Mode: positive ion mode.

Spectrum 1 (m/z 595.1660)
strong (>30%): 85.0290 [C4H5O2+] 287.0551 [C15H11O6+] 299.0549 [C16H11O6+] 367.0814 [C20H15O7+] 395.0760 413.0866 [C21H17O9+] 414.0901 431.0974 [C21H19O10+]
medium (5-30%): 129.0563 300.0584 311.0596 313.0764 [C10H17O11+] 323.0607 [C11H15O11+] 325.0768 [C11H17O11+] 327.0553 [C10H15O12+] 329.0664 [C17H13O7+] 339.0521 [C18H11O7+] 339.0919 [C12H19O11+] 353.0665 [C19H13O7+] 368.0902 [C20H16O7+•] 369.0675 [C12H17O13+] 385.0972 [C13H21O13+] 396.0779 413.0367 [C16H13O13+] 432.1002 449.1070 [C21H21O11+]
weak (<5%): 326.0784
Interpretation: The ion is C27H31O15+. tR 2.9 min.

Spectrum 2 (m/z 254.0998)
strong (>30%): 87.0446 [C4H7O2+] 172.0968 [C8H14NO3+ loss of C2H3NaO2]
medium (5-30%): 101.0612 173.1004 186.1125 [C9H16NO3+ loss of CHNaO2] 194.0820 [C10H12NO3+ loss of H5NaO2] 232.9315
weak (<5%): 250.9427
Interpretation: C10H17NNaO5+; most likely C10H17NO5 as [M+Na]+. No structure assigned. Class: Carboxylic acids and derivatives. Another ion of the same compound would help confirm this. tR 2.9 min.

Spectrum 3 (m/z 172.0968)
strong (>30%): 87.0446 [C4H7O2+ loss of C4H7NO]
medium (5-30%): 101.0601 [C5H9O2+ loss of C3H5NO] 111.0443 [C6H7O2+ loss of C2H7NO] 129.0548 [C6H9O3+ loss of C2H5N] 148.9771 155.0703 [C8H11O3+ loss of NH3] 172.0968 [precursor]
weak (<5%): 88.0480 89.0714
Interpretation: The ion is C8H14NO3+. Possibly formed in the source. tR 2.9 min.

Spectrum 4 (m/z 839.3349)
strong (>30%): 166.0863 [C9H12NO2+] 204.0655 [C11H10NO3+] 285.1231 [C16H17N2O3+] 303.1336 [C16H19N2O4+] 325.1181 [C18H17N2O4+] 474.1660 [C26H24N3O6+] 627.2449 628.2476
medium (5-30%): 136.0775 138.0915 [C8H12NO+] 190.0497 [C10H8NO3+] 205.0724 273.1286 [C20H17O+] 323.1083 343.1287 357.1431 415.1519 [C21H23N2O7+] 416.1650 432.1557 [C24H22N3O5+] 456.1632 462.1660 [C25H24N3O6+] 475.1693 487.1794 506.1914 585.2482 609.2425 659.2711 789.2939
Interpretation: Level 3: C41H50N4O15 | [M+H]+ | Ep-PxB-2 or isomer | COC(=O)C1C(=O)c2c([nH]c(Cc3[nH]c(C=O)c(C)c3CCOC3OC(CO)C(O)C(O)C3O)c2C)C1c1[nH]c(C=C2NC(=O)C(C(O)CO)=C2C)c(C)c1CCC(=O)O. (Tetrapyrroles and derivatives). tR 2.8 min.

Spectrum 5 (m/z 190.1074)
strong (>30%): 87.0446 [C4H7O2+] 130.0864 [C6H12NO2+ loss of C2H4O2]
medium (5-30%): 88.0479 105.9633 116.9664 139.9840 167.9795 190.1074 [precursor]
Interpretation: The ion is C8H16NO4+. Class: Carboxylic acids and derivatives. tR 2.9 min.

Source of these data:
Organism: Zea mays
Acquired on: Q-Exactive
This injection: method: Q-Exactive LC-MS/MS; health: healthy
Dataset: 3D-Maize I
